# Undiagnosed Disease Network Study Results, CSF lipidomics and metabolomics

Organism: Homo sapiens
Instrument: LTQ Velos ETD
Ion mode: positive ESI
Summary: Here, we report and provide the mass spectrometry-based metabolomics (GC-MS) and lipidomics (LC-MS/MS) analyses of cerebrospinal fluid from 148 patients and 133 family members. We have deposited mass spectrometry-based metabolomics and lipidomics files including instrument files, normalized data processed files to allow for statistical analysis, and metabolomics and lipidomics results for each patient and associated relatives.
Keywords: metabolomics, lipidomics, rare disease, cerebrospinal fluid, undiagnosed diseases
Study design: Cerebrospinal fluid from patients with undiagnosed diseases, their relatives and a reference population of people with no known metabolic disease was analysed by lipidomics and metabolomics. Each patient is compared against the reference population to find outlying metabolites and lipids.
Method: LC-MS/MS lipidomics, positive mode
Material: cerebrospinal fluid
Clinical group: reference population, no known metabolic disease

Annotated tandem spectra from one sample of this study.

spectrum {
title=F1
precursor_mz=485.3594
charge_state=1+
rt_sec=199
102.0915 133 C5H12NO+
123.1172 7 C9H15+
128.1074 8 C7H14NO+
184.1702 114 C11H22NO+
302.1971 75 C15H28NO5+ (C11H21NO lost)
385.2711 20
424.3076 5 C24H42NO5+ (C2H7NO lost)
429.0647 6
485.3596 1000 C26H49N2O6+ (precursor)
}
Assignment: C26H49N2O6+; most likely C26H48N2O6 as [M+H]+. No structure assigned. Likely class: Piperidines.
Possible structures for C26H48N2O6 [M+H]+ (probability): CC1(C)CC(OC(=O)CCC(=O)OC2CC(C)(C)N(CCO)C(C)(C)C2)CC(C)(C)N1CCO, p=49%; CCON1C(C)(C)CC(OC(=O)CCC(=O)OC2CC(C)(C)N(OCC)C(C)(C)C2)CC1(C)C, p=5%; something else, p=46%

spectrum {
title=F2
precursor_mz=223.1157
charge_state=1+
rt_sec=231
151.0581 111 C9H11S+ (C4H8O lost)
163.0581 583 C10H11S+ (C3H8O lost)
172.1252 229
176.0659 31
177.0737 319 C11H13S+ (C2H6O lost)
205.1051 286 C13H17S+ (H2O lost)
223.1157 1000 C13H19OS+ (precursor)
}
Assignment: C13H19OS+; most likely C13H18OS as [M+H]+. No structure assigned. Likely class: Thiophenols.

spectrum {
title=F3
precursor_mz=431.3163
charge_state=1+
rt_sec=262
97.0648 298 C6H9O+
109.1014 50 C8H13+
125.0600 42 C7H9O2+
175.1122 42 C12H15O+
177.1279 223 C12H17O+
215.1435 43 C15H19O+
229.1593 41 C16H21O+
237.1853 42 C15H25O2+ (C12H18O2 lost)
269.1906 201 C19H25O+ (C8H18O3 lost)
271.2063 51 C19H27O+ (C8H16O3 lost)
297.2222 146 C21H29O+ (C6H14O3 lost)
317.2484 64 C21H33O2+ (C6H10O2 lost)
367.3003 360 C26H39O+ (CH2O2 + H2O lost)
377.2849 273 C27H37O+ (3 H2O lost)
395.2953 1000 C27H39O2+ (2 H2O lost)
413.3063 409 C27H41O3+ (H2O lost)
431.3168 526 C27H43O4+ (precursor)
}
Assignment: C27H42O4, [M+H]+: CC(CCCC(C)C1CCC2C3C(O)CC4=CC(=O)CCC4(C)C3CCC12C)C(=O)O or an isomer (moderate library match). Compound class: Lipids and lipid-like molecules > Steroids and steroid derivatives.

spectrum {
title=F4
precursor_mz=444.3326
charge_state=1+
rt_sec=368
121.0650 380 C8H9O+
133.0863 533
147.0810 59 C10H11O+
165.0915 507 C10H13O2+
177.1127 103
209.1178 229 C12H17O3+
227.1283 73 C12H19O4+
233.1906 176 C16H25O+
271.1548 58 C14H23O5+ (C10H23NO lost)
277.2169 303
315.1812 1000 C16H27O6+ (C8H19N lost)
427.3067 98 C24H43O6+ (NH3 lost)
}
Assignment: The ion is C24H46NO6+. Likely class: Benzene and substituted derivatives.

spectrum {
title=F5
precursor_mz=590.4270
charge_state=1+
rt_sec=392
121.0651 264 C8H9O+
126.1280 78
131.0707 42 C6H11O3+
133.0863 1000
147.0809 134 C10H11O+
149.0966 57 C10H13O+
165.0915 348 C10H13O2+
177.1126 239
191.1073 52 C12H15O2+
209.1178 135 C12H17O3+
247.2063 530 C17H27O+
273.2221 69 C19H29O+
291.2328 876 C19H31O2+
335.2590 54
447.2599 59 C22H39O9+ (C9H21N lost)
}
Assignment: The ion is C31H60NO9+.

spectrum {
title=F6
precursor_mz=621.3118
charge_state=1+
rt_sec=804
147.1171 31 C11H15+
159.0807 56 C11H11O+
193.0417 38
213.1643 55 C16H21+
215.1435 149 C15H19O+
223.0523 167 C11H12O3P+
231.0787 18 C10H16O4P+
241.1953 30 C18H25+
243.1751 55 C17H23O+
244.9981 25 C5H11O7P2+
271.2063 308 C19H27O+
279.1148 230
297.1263 20
335.1775 184
377.0923 39 C15H23O7P2+
397.0616 27 C17H19O7P2+
433.1543 241 C19H31O7P2+ (C14H20 lost)
453.1230 190 C21H27O7P2+ (C12H24 lost)
509.1855 413 C25H35O7P2+ (C8H16 lost)
565.2490 60 C29H43O7P2+ (C4H8 lost)
621.3113 1000 C33H51O7P2+ (precursor)
}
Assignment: C33H51O7P2+; most likely C33H50O7P2 as [M+H]+. No structure assigned. Likely class: Benzene and substituted derivatives.
Possible structures for C33H50O7P2 [M+H]+ (probability): CC(C)(C)c1ccc(OP2OCC3(CO2)COP(=O)(Oc2ccc(C(C)(C)C)cc2C(C)(C)C)OC3)c(C(C)(C)C)c1, p=30%; CC(C)(C)c1ccc(OP2(=O)OCC3(CO2)COP(=O)(c2ccc(C(C)(C)C)cc2C(C)(C)C)OC3)c(C(C)(C)C)c1 (in silico), p=4%; something else, p=66%

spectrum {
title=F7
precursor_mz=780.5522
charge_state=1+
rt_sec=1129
146.9822 920 C2H5NaO4P+
465.2393 57 C23H39NaO6P+
575.5054 490
597.4875 1000
598.4929 46
721.4805 277 C39H71NaO8P+ (C3H9N lost)
780.5548 96 C42H80NNaO8P+ (precursor)
}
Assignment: The ion is C42H80NNaO8P+. Likely class: Glycerophospholipids.

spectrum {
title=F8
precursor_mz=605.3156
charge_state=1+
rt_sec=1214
159.0808 87 C11H11O+
193.0417 81
213.1644 117 C16H21+
215.1436 273 C15H19O+
223.0524 265 C11H12O3P+
241.0630 67
243.1750 102 C17H23O+
271.2064 546 C19H27O+
279.1149 1000 C15H20O3P+
297.1255 140
335.1777 399
343.0865 100
361.0975 65
417.1604 45
493.1919 73
549.2539 42
605.3169 517 C33H51O6P2+ (precursor)
}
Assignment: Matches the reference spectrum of Bis (2,4-di-tert-butylphenyl) pentaerythritol diphosphite. Formula C33H50O6P2, ion [M+H]+, structure CC(C)(C)c1cc(C(C)(C)C)ccc1OP1OCC2(COP(Oc3ccc(C(C)(C)C)cc3C(C)(C)C)OC2)CO1.

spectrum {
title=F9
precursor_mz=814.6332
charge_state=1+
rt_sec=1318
184.0759 1000 C12H10NO+
754.6128 101 C44H85NO6P+ (C2H4O2 lost)
755.6064 57
}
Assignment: C46H89NO8P+; most likely C46H88NO8P as [M+H]+. No structure assigned. Likely class: Glycerophospholipids.

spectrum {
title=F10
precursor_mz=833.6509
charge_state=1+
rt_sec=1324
146.9822 103 C2H5NaO4P+
650.5862 1000
774.5789 245 C44H82NNaO6P+ (C3H9N lost)
}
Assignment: C47H91N2NaO6P+; most likely C47H91N2O6P as [M+Na]+. No structure assigned. Likely class: Sphingolipids.

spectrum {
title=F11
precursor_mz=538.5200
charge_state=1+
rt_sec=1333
254.2483 124 C16H32NO+
282.2797 1000 C18H36NO+
283.2636 47 C18H35O2+
300.2903 253 C18H38NO2+
310.3110 214 C20H40NO+
328.3217 50 C20H42NO2+
}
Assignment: C34H68NO3+; most likely C34H67NO3 as [M+H]+. No structure assigned. Likely class: Fatty Acyls.
Possible structures for C34H67NO3 [M+H]+ (probability): 2-(hexadecanoylamino)ethyl hexadecanoate, CCCCCCCCCCCCCCCC(=O)NCCOC(=O)CCCCCCCCCCCCCCC, p=25%; N-hexadecanoyl-N-(2-hydroxyethyl)hexadecanamide, CCCCCCCCCCCCCCCC(=O)N(CCO)C(=O)CCCCCCCCCCCCCCC, p=6%; something else, p=69%
